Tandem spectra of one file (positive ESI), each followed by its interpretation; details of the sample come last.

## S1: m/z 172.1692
[57.070, 12%] <C4H9+>;[60.045, 45%] <C2H6NO+>;[71.086, 9%] <C5H11+>;[130.159, 2%];[148.967, 1%]
[172.170, 100%] <C10H22NO+ (precursor)>
Annotation: Ion C10H22NO+, likely [M+H]+ of C10H21NO; structure open. Estimated probability 0.94. Retention time: 4.9 min.
Chance of each structure for C10H21NO [M+H]+: N-octan-3-ylacetamide, CCCCCC(CC)NC(C)=O: 0.10; not listed: 0.90

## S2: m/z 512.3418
[67.055, 10%] <C5H7+>;[73.029, 8%] <C3H5O2+>;[79.054, 16%] <C6H7+>;[81.034, 11%] <C5H5O+>;[81.070, 17%] <C6H9+>
[83.049, 12%] <C5H7O+>;[87.044, 10%] <C4H7O2+>;[89.060, 51%] <C4H9O2+>;[91.054, 8%] <C7H7+>;[93.070, 10%] <C7H9+>
[95.086, 11%] <C7H11+>;[105.070, 10%] <C8H9+>;[133.086, 30%];[133.101, 9%];[169.122, 100%] <C10H17O2+>
[171.138, 8%] <C10H19O2+>;[213.148, 28%] <C12H21O3+>;[225.185, 19%] <C14H25O2+>
Annotation: Ion C24H50NO10+, likely [M+NH4]+ of C24H46O10; structure open. Estimated probability 0.90. Retention time: 4.9 min.

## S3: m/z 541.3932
[57.034, 10%] <C3H5O+>;[59.050, 100%] <C3H7O+>;[79.054, 4%];[81.034, 3%];[81.070, 4%]
[83.049, 4%];[89.060, 13%];[93.070, 3%];[99.080, 3%] <C6H11O+>;[115.075, 5%] <C6H11O2+>
[117.091, 28%] <C6H13O2+>;[133.086, 7%];[169.122, 4%];[171.138, 5%];[175.133, 8%] <C9H19O3+>
[225.185, 14%];[243.159, 6%];[447.346, 4%]
Annotation: C27H56O10, [M+H]+: PPG (9) or an isomer (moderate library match). CC(O)COC(C)COC(C)COC(C)COC(C)COC(C)COC(C)COC(C)COC(C)CO. Retention time: 4.9 min.

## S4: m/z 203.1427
[71.049, 8%] <C4H7O+>;[79.054, 7%] <C6H7+>;[91.054, 16%] <C7H7+>;[95.049, 9%] <C6H7O+>;[105.070, 20%] <C8H9+ (C6H10O lost)>
[117.070, 41%] <C9H9+ (C5H10O lost)>;[119.086, 20%] <C9H11+ (C5H8O lost)>;[129.070, 8%] <C10H9+ (C4H10O lost)>;[130.078, 7%];[131.086, 8%]
[133.101, 10%];[143.086, 18%] <C11H11+ (C3H8O lost)>;[145.101, 100%] <C11H13+ (C3H6O lost)>;[147.080, 7%] <C10H11O+ (C4H8 lost)>;[157.101, 8%] <C12H13+ (C2H6O lost)>
[161.132, 12%] <C12H17+ (C2H2O lost)>;[185.132, 13%] <C14H17+ (H2O lost)>;[203.143, 31%] <C14H19O+ (precursor)>
Annotation: The ion is C14H19O+. Estimated probability 1.00. Retention time: 5.1 min.

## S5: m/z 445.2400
[261.131, 3%] <C10H22NaO6+>;[275.110, 6%] <C10H20NaO7+>;[301.125, 1%];[319.136, 33%] <C12H24NaO8+>;[320.140, 2%]
[387.235, 11%] <C18H36NaO7+ (C2H2O2 lost)>;[388.239, 1%];[445.241, 100%] <C20H38NaO9+ (precursor)>
Annotation: Ion C20H38NaO9+, likely [M+Na]+ of C20H38O9; structure open. Class: Carboxylic acids and derivatives. Estimated probability 0.99. Retention time: 5.3 min.
Chance of each structure for C20H38O9 [M+Na]+: CCCCCCCC(=O)OCCOCCOCCOCCOCCOCC(=O)O: 0.45; CCCCC(CC)C(=O)OCCOCCOCCOCCOCCOCC(=O)O: 0.26; not listed: 0.29

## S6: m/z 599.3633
[57.070, 5%] <C4H9+>;[59.050, 5%] <C3H7O+>;[67.055, 3%];[79.054, 4%];[81.034, 6%] <C5H5O+>
[81.070, 4%];[83.049, 4%] <C5H7O+>;[87.044, 6%] <C4H7O2+>;[89.060, 20%] <C4H9O2+>;[93.070, 3%]
[103.039, 11%] <C4H7O3+>;[105.070, 3%];[113.060, 3%];[131.086, 4%];[133.086, 8%]
[171.138, 100%] <C10H19O2+>;[172.141, 5%];[241.180, 6%] <C14H25O3+>
Annotation: The ion is C28H55O13+. Estimated probability 0.97. Retention time: 5.4 min.

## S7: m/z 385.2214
[57.070, 60%] <C4H9+>;[67.055, 25%] <C5H7+>;[81.070, 37%] <C6H9+>;[89.060, 41%] <C4H9O2+>;[91.054, 23%] <C7H7+>
[93.070, 28%] <C7H9+>;[95.049, 27%] <C6H7O+>;[95.085, 25%] <C7H11+>;[105.070, 35%] <C8H9+>;[107.085, 23%] <C8H11+>
[119.085, 42%] <C9H11+>;[121.101, 32%] <C9H13+>;[145.101, 39%] <C11H13+>;[147.117, 99%] <C11H15+>;[171.138, 100%] <C10H19O2+>
[187.148, 35%] <C14H19+>;[193.050, 35%] <C10H9O4+>;[205.159, 30%] <C14H21O+>
Annotation: Tentative composition C20H33O7+. Estimated probability 0.80. Retention time: 5.4 min.

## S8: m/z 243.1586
[57.070, 3%];[67.055, 12%] <C5H7+>;[73.029, 3%];[79.054, 3%];[81.070, 100%] <C6H9+>
[82.073, 3%];[95.086, 6%] <C7H11+>;[123.117, 73%] <C9H15+>;[124.120, 3%];[158.118, 3%]
Annotation: Ion C13H23O4+, likely [M+H]+ of C13H22O4; structure open. Estimated probability 0.94. Retention time: 5.4 min.

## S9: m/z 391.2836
[93.070, 11%] <C7H9+>;[95.085, 12%] <C7H11+>;[99.044, 15%];[107.086, 8%] <C8H11+>;[113.964, 9%]
[121.101, 15%] <C9H13+>;[145.101, 47%] <C11H13+>;[149.132, 20%] <C11H17+>;[169.158, 10%];[171.138, 13%]
[199.148, 11%] <C15H19+>;[213.164, 10%] <C16H21+>;[215.179, 10%] <C16H23+>;[309.257, 100%] <C23H33+ (CH6O4 lost)>;[310.260, 11%]
[337.252, 20%] <C24H33O+ (3 H2O lost)>;[355.264, 55%] <C24H35O2+ (2 H2O lost)>;[373.274, 18%] <C24H37O3+ (H2O lost)>
Annotation: C24H38O4, seen as [M+H]+. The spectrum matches 12-Ketolithocholic acid, CC(CCC(=O)O)C1CCC2C3CCC4CC(O)CCC4(C)C3CC(=O)C12C (MSI level 2). Retention time: 5.4 min.

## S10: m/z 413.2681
[67.055, 11%] <C5H7+>;[79.054, 10%] <C6H7+>;[81.070, 10%] <C6H9+>;[91.054, 9%] <C7H7+>;[93.070, 11%] <C7H9+>
[95.085, 10%] <C7H11+>;[105.070, 9%] <C8H9+>;[107.085, 7%] <C8H11+>;[111.968, 7%];[117.070, 18%] <C9H9+>
[119.086, 10%] <C9H11+>;[129.979, 5%];[131.086, 26%];[133.102, 4%];[145.101, 18%] <C11H13+>
[171.137, 4%];[173.132, 34%] <C13H17+>;[413.262, 100%]
Annotation: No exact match. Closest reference: Prostaglandin H1, CCCCCC(O)C=CC1C2CC(OO2)C1CCCCCCC(=O)O ([M+H-H2O]+ 337.2373), shifted by +76.0313 (+C6H4). 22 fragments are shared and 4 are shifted. That gives C26H37O4+. The scaffold is a hypothesis. Retention time: 5.4 min.

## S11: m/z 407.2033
[81.070, 8%] <C6H9+>;[93.070, 7%] <C7H9+>;[95.086, 5%] <C7H11+>;[105.070, 5%] <C8H9+>;[107.086, 7%] <C8H11+>
[119.086, 7%] <C9H11+>;[121.101, 5%] <C9H13+>;[145.102, 6%] <C11H13+>;[147.117, 15%] <C11H15+>;[149.133, 8%] <C11H17+>
[171.138, 5%] <C10H19O2+>;[187.148, 5%] <C14H19+>;[205.159, 6%] <C14H21O+>;[227.142, 6%];[287.162, 27%] <C16H24NaO3+>
[347.183, 67%] <C18H28NaO5+ (C2H4O2 lost)>;[348.188, 5%];[407.204, 100%] <C20H32NaO7+ (precursor)>
Annotation: Ion C20H32NaO7+, likely [M+Na]+ of C20H32O7; structure open. Estimated probability 0.95. Retention time: 5.4 min.

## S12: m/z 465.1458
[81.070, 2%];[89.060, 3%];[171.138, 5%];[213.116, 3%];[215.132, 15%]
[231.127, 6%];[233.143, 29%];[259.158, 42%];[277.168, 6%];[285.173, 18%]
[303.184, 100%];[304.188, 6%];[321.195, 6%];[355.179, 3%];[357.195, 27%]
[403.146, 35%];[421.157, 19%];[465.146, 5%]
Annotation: Unknown. Retention time: 5.5 min.

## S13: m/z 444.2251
[57.070, 15%] <C4H9+>;[71.086, 16%] <C5H11+>;[73.029, 12%] <C3H5O2+>;[79.054, 17%] <C6H7+>;[81.070, 16%] <C6H9+>
[85.101, 6%] <C6H13+>;[89.060, 51%] <C4H9O2+>;[93.070, 12%] <C7H9+>;[95.085, 6%] <C7H11+>;[97.065, 13%] <C6H9O+>
[105.070, 7%] <C8H9+>;[107.070, 33%] <C4H11O3+>;[107.086, 13%] <C8H11+>;[131.085, 7%];[143.034, 100%] <C6H7O4+>
[145.050, 82%] <C6H9O4+>;[171.137, 24%] <C10H19O2+>;[225.006, 98%] <C6H9O7S+>
Annotation: Ion C18H38NO9S+, likely [M+NH4]+ of C18H34O9S; structure open. Class: Fatty Acyls. Estimated probability 0.93. Retention time: 5.5 min.
Chance of each structure for C18H34O9S [M+NH4]+: CCCCCCCCCCOCCOCCOC(=O)CC(C(=O)O)S(=O)(=O)O (in silico): 0.08; CCCCCCCCCCOCCOCCOC(=O)C(CC(=O)O)S(=O)(=O)O (in silico): 0.05; not listed: 0.87

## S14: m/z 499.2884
[71.049, 100%] <C4H7O+>;[79.054, 22%] <C6H7+>;[81.070, 45%] <C6H9+>;[89.060, 70%] <C4H9O2+>;[91.054, 23%] <C7H7+>
[93.070, 27%] <C7H9+>;[95.085, 32%] <C7H11+>;[97.065, 21%] <C6H9O+>;[99.080, 23%] <C6H11O+>;[105.070, 29%] <C8H9+>
[107.086, 26%] <C8H11+>;[119.086, 29%] <C9H11+>;[121.101, 29%] <C9H13+>;[133.086, 27%];[133.101, 28%]
[145.101, 23%] <C11H13+>;[147.117, 24%] <C11H15+>;[171.138, 33%] <C10H19O2+>
Annotation: Level 4: C26H42O9 | [M+H]+. Retention time: 5.5 min.

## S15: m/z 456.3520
[57.070, 22%] <C4H9+>;[69.070, 5%] <C5H9+>;[71.086, 36%] <C5H11+>;[73.065, 6%] <C4H9O+>;[81.070, 6%] <C6H9+>
[87.044, 6%] <C4H7O2+>;[89.060, 100%] <C4H9O2+>;[95.086, 5%] <C7H11+>;[113.964, 5%];[117.091, 5%] <C6H13O2+>
[133.086, 47%];[165.091, 12%] <C10H13O2+>;[177.113, 12%];[191.180, 4%] <C14H23+>;[201.185, 9%] <C12H25O2+>
[245.211, 5%] <C14H29O3+>;[369.140, 8%];[439.323, 5%]
Annotation: Ion C22H50NO8+, likely [M+NH4]+ of C22H46O8; structure open. Class: Organooxygen compounds. Estimated probability 1.00. Retention time: 5.5 min.
Chance of each structure for C22H46O8 [M+NH4]+: CCCCCCCCOCCOCCOCCOCCOCCOCCOCCO: 0.37; CCCCC(CC)COCCOCCOCCOCCOCCOCCOCCO: 0.04; not listed: 0.59

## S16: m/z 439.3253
[57.070, 28%] <C4H9+>;[69.070, 10%] <C5H9+>;[71.049, 20%] <C4H7O+>;[71.086, 34%] <C5H11+>;[73.065, 9%] <C4H9O+>
[79.055, 13%] <C6H7+>;[81.070, 12%] <C6H9+>;[87.044, 10%] <C4H7O2+>;[89.060, 100%] <C4H9O2+>;[93.070, 11%] <C7H9+>
[95.086, 10%] <C7H11+>;[133.086, 32%];[165.091, 34%] <C10H13O2+>;[171.138, 11%] <C10H19O2+>;[183.174, 10%] <C12H23O+>
[319.189, 19%];[353.168, 15%];[379.209, 17%]
Annotation: The ion is C22H47O8+. This ion alone may not settle the call. Estimated probability 0.95. Retention time: 5.5 min.

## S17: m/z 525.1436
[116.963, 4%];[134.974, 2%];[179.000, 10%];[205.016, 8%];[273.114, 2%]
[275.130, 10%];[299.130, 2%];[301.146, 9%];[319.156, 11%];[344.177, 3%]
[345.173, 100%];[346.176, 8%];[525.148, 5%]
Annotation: No confident match or formula. Retention time: 5.5 min.

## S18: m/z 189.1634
[55.055, 2%] <C4H7+>;[67.055, 5%] <C5H7+>;[69.070, 4%] <C5H9+>;[79.054, 4%] <C6H7+>;[81.070, 16%] <C6H9+>
[83.086, 2%] <C6H11+>;[91.054, 10%] <C7H7+ (C7H14 lost)>;[93.070, 13%] <C7H9+ (C7H12 lost)>;[95.086, 26%] <C7H11+ (C7H10 lost)>;[105.070, 19%] <C8H9+ (C6H12 lost)>
[107.086, 21%] <C8H11+ (C6H10 lost)>;[109.101, 8%] <C8H13+ (C6H8 lost)>;[119.086, 23%] <C9H11+ (C5H10 lost)>;[121.101, 17%] <C9H13+ (C5H8 lost)>;[133.101, 42%]
[147.117, 25%] <C11H15+ (C3H6 lost)>;[161.132, 11%] <C12H17+ (C2H4 lost)>;[189.164, 100%] <C14H21+ (precursor)>
Annotation: The ion is C14H21+. Estimated probability 1.00. Retention time: 5.6 min.

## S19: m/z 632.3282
[79.054, 46%] <C6H7+>;[81.034, 44%] <C5H5O+>;[81.070, 41%] <C6H9+>;[83.049, 32%] <C5H7O+>;[89.060, 71%] <C4H9O2+>
[91.054, 35%] <C7H7+>;[93.070, 36%] <C7H9+>;[95.049, 49%] <C6H7O+>;[95.086, 34%] <C7H11+>;[105.070, 33%] <C8H9+>
[129.070, 32%] <C10H9+>;[131.086, 38%];[133.086, 28%];[143.086, 31%] <C11H11+>;[145.101, 32%] <C11H13+>
[171.117, 37%] <C13H15+>;[197.133, 31%] <C15H17+>;[255.174, 100%] <C18H23O+>
Annotation: Ion C30H50NO13+, likely [M+NH4]+ of C30H46O13; structure open. Estimated probability 0.94. Retention time: 5.6 min.

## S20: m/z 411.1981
[79.054, 21%] <C6H7+>;[81.070, 13%] <C6H9+>;[93.070, 39%] <C7H9+>;[95.049, 9%] <C6H7O+>;[95.086, 10%] <C7H11+>
[105.070, 8%] <C8H9+>;[107.086, 57%] <C8H11+>;[119.086, 7%] <C9H11+>;[121.101, 24%] <C9H13+>;[131.085, 10%]
[133.101, 6%];[145.101, 7%] <C11H13+>;[147.117, 7%] <C11H15+>;[149.133, 100%] <C11H17+>;[173.133, 13%] <C13H17+>
[291.156, 15%] <C15H24NaO4+>;[351.178, 62%] <C17H28NaO6+ (C2H4O2 lost)>;[411.197, 59%] <C19H32NaO8+ (precursor)>
Annotation: Ion C19H32NaO8+, likely [M+Na]+ of C19H32O8; structure open. Class: Carboxylic acids and derivatives. Estimated probability 0.96. Retention time: 5.6 min.

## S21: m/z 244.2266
[57.070, 2%];[62.060, 4%];[87.044, 9%] <C4H7O2+>;[184.206, 15%] <C12H26N+ (C2H4O2 lost)>;[202.217, 100%] <C12H28NO+ (C2H2O lost)>
[203.220, 5%];[226.217, 12%] <C14H28NO+ (H2O lost)>;[244.227, 31%] <C14H30NO2+ (precursor)>
Annotation: Ion C14H30NO2+, likely [M+H]+ of C14H29NO2; structure open. Class: Carboxylic acids and derivatives. Estimated probability 0.99. Retention time: 5.6 min.
Chance of each structure for C14H29NO2 [M+H]+: CCCCCCCCCCN(CCO)C(C)=O (in silico): 0.21; not listed: 0.79

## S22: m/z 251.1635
[57.070, 66%] <C4H9+ (*C(C)(C)C)>;[67.054, 3%];[81.070, 5%];[93.070, 2%];[95.085, 4%]
[99.044, 6%];[107.086, 3%];[109.101, 3%];[121.101, 2%];[135.011, 3%]
[139.039, 19%] <C7H7O3+>;[195.102, 92%] <C11H15O3+ (*c1cc(C(=O)O)cc(C(C)(C)C)c1O)>;[196.106, 4%];[251.164, 100%] <C15H23O3+ (precursor)>
Annotation: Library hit: 3,5-Di-Tert-Butyl-4-Hydroxybenzoic Acid; C15H22O3; [M+H]+; CC(C)(C)c1cc(C(=O)O)cc(C(C)(C)C)c1O. Retention time: 5.6 min.

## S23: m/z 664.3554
[57.070, 35%] <C4H9+>;[71.086, 40%] <C5H11+>;[73.065, 12%] <C4H9O+>;[79.054, 9%] <C6H7+>;[81.034, 12%] <C5H5O+>
[81.070, 9%] <C6H9+>;[85.101, 42%] <C6H13+>;[87.044, 9%] <C4H7O2+>;[89.060, 100%] <C4H9O2+>;[99.044, 23%] <C5H7O2+>
[133.086, 31%];[143.034, 58%] <C6H7O4+>;[145.049, 48%] <C6H9O4+>;[177.112, 11%];[179.001, 45%] <C5H7O5S+>
[206.996, 28%] <C6H7O6S+>;[225.006, 74%] <C6H9O7S+>;[229.216, 8%] <C14H29O2+>
Annotation: Ion C28H58NO14S+, likely [M+NH4]+ of C28H54O14S; structure open. Class: Fatty Acyls. Estimated probability 0.92. Retention time: 5.7 min.
Chance of each structure for C28H54O14S [M+NH4]+: CCCCCCCCCCOCCOCCOCCOCCOCCOCCOCCOC(=O)CC(C(=O)O)S(=O)(=O)O (in silico): 0.05; CCCCCCCCCCOCCOCCOCCOCCOCCOCCOCCOC(=O)C(CC(=O)O)S(=O)(=O)O (in silico): 0.05; not listed: 0.90

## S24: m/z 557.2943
[81.070, 23%] <C6H9+>;[93.070, 26%] <C7H9+>;[95.049, 24%] <C6H7O+>;[95.086, 24%] <C7H11+>;[105.070, 26%] <C8H9+>
[117.070, 29%] <C9H9+>;[119.086, 27%] <C9H11+>;[129.070, 22%] <C10H9+>;[131.086, 41%];[143.086, 28%] <C11H11+>
[145.101, 34%] <C11H13+>;[157.101, 40%] <C12H13+>;[171.138, 25%] <C10H19O2+>;[173.133, 29%] <C13H17+>;[183.117, 26%] <C14H15+>
[199.148, 100%] <C15H19+>;[239.180, 26%] <C18H23+>;[257.190, 39%] <C18H25O+>
Annotation: Ion C28H45O11+, likely [M+H]+ of C28H44O11; structure open. Estimated probability 0.97. Retention time: 5.7 min.

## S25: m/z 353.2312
[67.055, 50%] <C5H7+>;[79.054, 36%] <C6H7+>;[81.070, 100%] <C6H9+>;[93.070, 67%] <C7H9+>;[95.086, 96%] <C7H11+>
[105.070, 53%] <C8H9+>;[107.086, 56%] <C8H11+>;[109.101, 52%] <C8H13+>;[119.086, 67%] <C9H11+>;[121.101, 53%] <C9H13+>
[131.085, 41%];[133.101, 79%];[145.101, 56%] <C11H13+>;[147.117, 43%] <C11H15+>;[159.117, 68%] <C12H15+>
[173.133, 38%] <C13H17+>;[175.148, 86%] <C13H19+>;[215.180, 49%] <C16H23+>
Annotation: Ion C20H33O5+, likely [M+H]+ of C20H32O5; structure open. Estimated probability 0.92. Retention time: 5.7 min.

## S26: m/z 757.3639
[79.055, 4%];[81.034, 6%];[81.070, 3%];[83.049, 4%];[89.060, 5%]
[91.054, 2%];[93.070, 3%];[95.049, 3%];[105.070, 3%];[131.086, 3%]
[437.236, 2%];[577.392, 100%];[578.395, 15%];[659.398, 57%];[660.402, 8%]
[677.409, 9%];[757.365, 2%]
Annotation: Not annotated. Retention time: 5.8 min.

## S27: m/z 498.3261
[69.070, 4%] <C5H9+>;[73.029, 7%] <C3H5O2+>;[81.070, 5%] <C6H9+>;[91.054, 6%] <C7H7+>;[93.070, 5%] <C7H9+>
[95.086, 7%] <C7H11+>;[105.070, 9%] <C8H9+>;[107.086, 4%];[117.055, 7%] <C5H9O3+>;[119.086, 16%] <C9H11+>
[133.101, 10%];[147.117, 5%] <C11H15+>;[171.138, 100%] <C10H19O2+>;[172.141, 5%];[175.148, 30%] <C13H19+>
[176.152, 10%];[437.213, 9%];[438.216, 6%]
Annotation: Ion C23H48NO10+, likely [M+NH4]+ of C23H44O10; structure open. Class: Carboxylic acids and derivatives. Estimated probability 0.98. Retention time: 5.8 min.
Chance of each structure for C23H44O10 [M+NH4]+: CCCCCCCC(=O)OCCOCCOCCOCCOCCOCCOCC(=O)OC: 0.18; CCCCCCCC(=O)OCCOCCOCCOCCOCCOCCOCCC(=O)O: 0.11; CCCCC(CC)C(=O)OCCOCCOCCOCCOCCOCCOCCC(=O)O: 0.10; not listed: 0.61

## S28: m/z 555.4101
[57.070, 23%] <C4H9+>;[67.054, 5%] <C5H7+>;[71.086, 21%] <C5H11+>;[73.029, 5%] <C3H5O2+>;[73.065, 8%] <C4H9O+>
[79.054, 6%] <C6H7+>;[81.070, 7%] <C6H9+>;[83.086, 5%] <C6H11+>;[85.101, 23%] <C6H13+>;[87.044, 9%] <C4H7O2+>
[89.060, 100%] <C4H9O2+>;[93.070, 5%] <C7H9+>;[95.085, 6%] <C7H11+>;[117.091, 4%] <C6H13O2+>;[131.085, 5%]
[133.086, 38%];[171.138, 7%] <C10H19O2+>;[177.112, 8%]
Annotation: Ion C28H59O10+, likely [M+H]+ of C28H58O10; structure open. Class: Organooxygen compounds. Estimated probability 0.95. Retention time: 5.8 min.
Chance of each structure for C28H58O10 [M+H]+: CCCCCCCCCCOCCOCCOCCOCCOCCOCCOCCOCCOCCO: 0.52; CC(C)CCCCCCCOCCOCCOCCOCCOCCOCCOCCOCCOCCO: 0.06; not listed: 0.42

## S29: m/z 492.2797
[67.055, 2%];[69.070, 7%] <C5H9+>;[79.054, 2%];[81.070, 6%] <C6H9+>;[91.054, 7%] <C7H7+>
[93.070, 4%];[95.085, 6%] <C7H11+>;[105.070, 12%] <C8H9+>;[107.086, 4%];[109.101, 2%]
[119.086, 29%] <C9H11+>;[133.101, 17%];[147.117, 8%] <C11H15+>;[175.148, 100%] <C13H19+>;[176.151, 7%]
Annotation: Ion C23H42NO10+, likely [M+NH4]+ of C23H38O10; structure open. Estimated probability 0.95. Retention time: 5.8 min.

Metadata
Source: Homo sapiens
MS platform: Q Exactive
Preparation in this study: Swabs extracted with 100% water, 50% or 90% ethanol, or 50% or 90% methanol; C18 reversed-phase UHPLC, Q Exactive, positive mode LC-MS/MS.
Swab type: S1
Method: C18 RP-UHPLC Q Exactive positive
Extract: 90% methanol
Material: feces
Data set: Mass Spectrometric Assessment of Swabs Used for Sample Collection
